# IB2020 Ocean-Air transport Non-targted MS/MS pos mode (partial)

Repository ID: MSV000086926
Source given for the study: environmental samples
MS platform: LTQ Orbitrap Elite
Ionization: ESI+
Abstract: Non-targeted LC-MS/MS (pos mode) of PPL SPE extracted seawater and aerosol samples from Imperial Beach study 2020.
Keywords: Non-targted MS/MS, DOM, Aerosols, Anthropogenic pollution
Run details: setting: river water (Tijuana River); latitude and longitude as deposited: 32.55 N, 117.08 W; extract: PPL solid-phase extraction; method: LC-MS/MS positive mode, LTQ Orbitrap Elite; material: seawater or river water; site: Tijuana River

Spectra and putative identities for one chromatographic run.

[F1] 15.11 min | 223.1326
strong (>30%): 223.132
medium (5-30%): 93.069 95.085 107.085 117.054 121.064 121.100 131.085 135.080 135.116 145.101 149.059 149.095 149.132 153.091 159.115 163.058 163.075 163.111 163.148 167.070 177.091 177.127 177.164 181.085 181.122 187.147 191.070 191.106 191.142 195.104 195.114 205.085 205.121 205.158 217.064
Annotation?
Composition C13H19O3+; not identified further.
Fragment ions: 93.069 C7H9+; 95.085 C7H11+; 107.085 C8H11+; 117.054 C5H9O3+; 121.064 C8H9O+; 121.100 C9H13+; 131.085 C10H11+ loss of C3H8O3; 135.080 C9H11O+ loss of C4H8O2; 135.116 C10H15+ loss of C3H4O3; 145.101 C11H13+ loss of C2H6O3; 149.059 C9H9O2+ loss of C4H10O; 149.095 C10H13O+ loss of C3H6O2; 149.132 C11H17+ loss of C2H2O3; 153.091 C9H13O2+ loss of C4H6O; 159.115 C12H15+ loss of CH2O2 + H2O; 163.075 C10H11O2+ loss of C3H8O; 163.111 C11H15O+ loss of C2H4O2; 167.070 C9H11O3+ loss of C4H8; 177.091 C11H13O2+ loss of C2H6O; 177.127 C12H17O+ loss of CH2O2; 181.085 C10H13O3+ loss of C3H6; 181.122 C11H17O2+ loss of C2H2O; 191.106 C12H15O2+ loss of CH4O; 205.121 C13H17O2+ loss of H2O; 223.132 C13H19O3+ precursor

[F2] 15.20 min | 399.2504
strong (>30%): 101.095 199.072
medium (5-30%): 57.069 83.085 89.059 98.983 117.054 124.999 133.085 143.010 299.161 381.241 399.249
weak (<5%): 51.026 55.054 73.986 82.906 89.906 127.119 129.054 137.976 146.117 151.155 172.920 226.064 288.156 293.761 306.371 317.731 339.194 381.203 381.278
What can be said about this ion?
Formula C18H39O7P, ion [M+H]+. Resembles Tri(butoxyethyl)phosphate (CCCCOCCOP(=O)(OCCOCCCC)OCCOCCCC) but not peak for peak; possibly an isomer. Compound class: Organic acids and derivatives > Organic phosphoric acids and derivatives.
Fragment ions: 57.069 C4H9+; 83.085 C6H11+; 98.983 H4O4P+; 101.095 C6H13O+; 124.999 C2H6O4P+; 143.010 C2H8O5P+; 199.072 C6H16O5P+; 299.161 C12H28O6P+; 399.249 C18H40O7P+ precursor

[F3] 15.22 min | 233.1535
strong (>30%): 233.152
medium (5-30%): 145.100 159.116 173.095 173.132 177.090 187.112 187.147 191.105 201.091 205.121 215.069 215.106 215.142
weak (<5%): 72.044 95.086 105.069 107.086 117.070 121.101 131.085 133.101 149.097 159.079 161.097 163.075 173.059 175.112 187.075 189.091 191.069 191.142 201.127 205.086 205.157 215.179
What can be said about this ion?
Composition C15H21O2+; not identified further.
Fragment ions: 95.086 C7H11+; 105.069 C8H9+; 107.086 C8H11+; 117.070 C9H9+; 121.101 C9H13+; 131.085 C10H11+; 133.101 C10H13+; 145.100 C11H13+ loss of C4H8O2; 159.079 C11H11O+ loss of C4H10O; 159.116 C12H15+ loss of C3H6O2; 163.075 C10H11O2+ loss of C5H10; 173.095 C12H13O+ loss of C3H8O; 173.132 C13H17+ loss of C2H4O2; 175.112 C12H15O+ loss of C3H6O; 177.090 C11H13O2+ loss of C4H8; 187.112 C13H15O+ loss of C2H6O; 187.147 C14H19+ loss of CH2O2; 189.091 C12H13O2+ loss of C3H8; 191.105 C12H15O2+ loss of C3H6; 191.142 C13H19O+ loss of C2H2O; 201.127 C14H17O+ loss of CH4O; 205.121 C13H17O2+ loss of C2H4; 205.157 C14H21O+ loss of CO; 215.142 C15H19O+ loss of H2O; 233.152 C15H21O2+ precursor

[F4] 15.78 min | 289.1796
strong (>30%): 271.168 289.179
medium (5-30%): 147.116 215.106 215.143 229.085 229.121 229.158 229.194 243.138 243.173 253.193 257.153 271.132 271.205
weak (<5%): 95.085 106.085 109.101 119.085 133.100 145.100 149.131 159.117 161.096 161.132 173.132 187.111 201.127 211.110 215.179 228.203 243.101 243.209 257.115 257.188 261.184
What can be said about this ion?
Composition C18H25O3+; not identified further.
Fragment ions: 95.085 C7H11+; 109.101 C8H13+; 119.085 C9H11+; 133.100 C10H13+; 145.100 C11H13+; 147.116 C11H15+; 149.131 C11H17+; 159.117 C12H15+; 161.096 C11H13O+; 161.132 C12H17+; 173.132 C13H17+; 187.111 C13H15O+; 201.127 C14H17O+ loss of C4H8O2; 211.110 C15H15O+ loss of C3H10O2; 215.106 C14H15O2+ loss of C4H10O; 215.143 C15H19O+ loss of C3H6O2; 215.179 C16H23+ loss of C2H2O3; 229.121 C15H17O2+ loss of C3H8O; 229.158 C16H21O+ loss of C2H4O2; 243.173 C17H23O+ loss of CH2O2; 257.153 C17H21O2+ loss of CH4O; 261.184 C17H25O2+ loss of CO; 271.168 C18H23O2+ loss of H2O; 289.179 C18H25O3+ precursor

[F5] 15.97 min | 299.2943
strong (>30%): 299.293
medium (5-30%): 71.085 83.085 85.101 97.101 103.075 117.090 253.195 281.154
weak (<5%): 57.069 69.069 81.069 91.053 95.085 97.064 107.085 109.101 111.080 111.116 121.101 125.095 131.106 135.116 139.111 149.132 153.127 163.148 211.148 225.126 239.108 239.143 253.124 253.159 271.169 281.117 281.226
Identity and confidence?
Ion C19H39O2+, likely [M+H]+ of C19H38O2; structure open.
Fragment ions: 57.069 C4H9+; 69.069 C5H9+; 71.085 C5H11+; 81.069 C6H9+; 83.085 C6H11+; 85.101 C6H13+; 95.085 C7H11+; 97.064 C6H9O+; 97.101 C7H13+; 103.075 C5H11O2+; 107.085 C8H11+; 109.101 C8H13+; 111.080 C7H11O+; 111.116 C8H15+; 117.090 C6H13O2+; 121.101 C9H13+; 125.095 C8H13O+; 131.106 C7H15O2+; 135.116 C10H15+; 139.111 C9H15O+; 149.132 C11H17+; 153.127 C10H17O+; 163.148 C12H19+; 299.293 C19H39O2+ precursor
Structure candidates for C19H38O2 [M+H]+, most likely first: Methyl stearate, CCCCCCCCCCCCCCCCCC(=O)OC: 0.26; none of these: 0.74
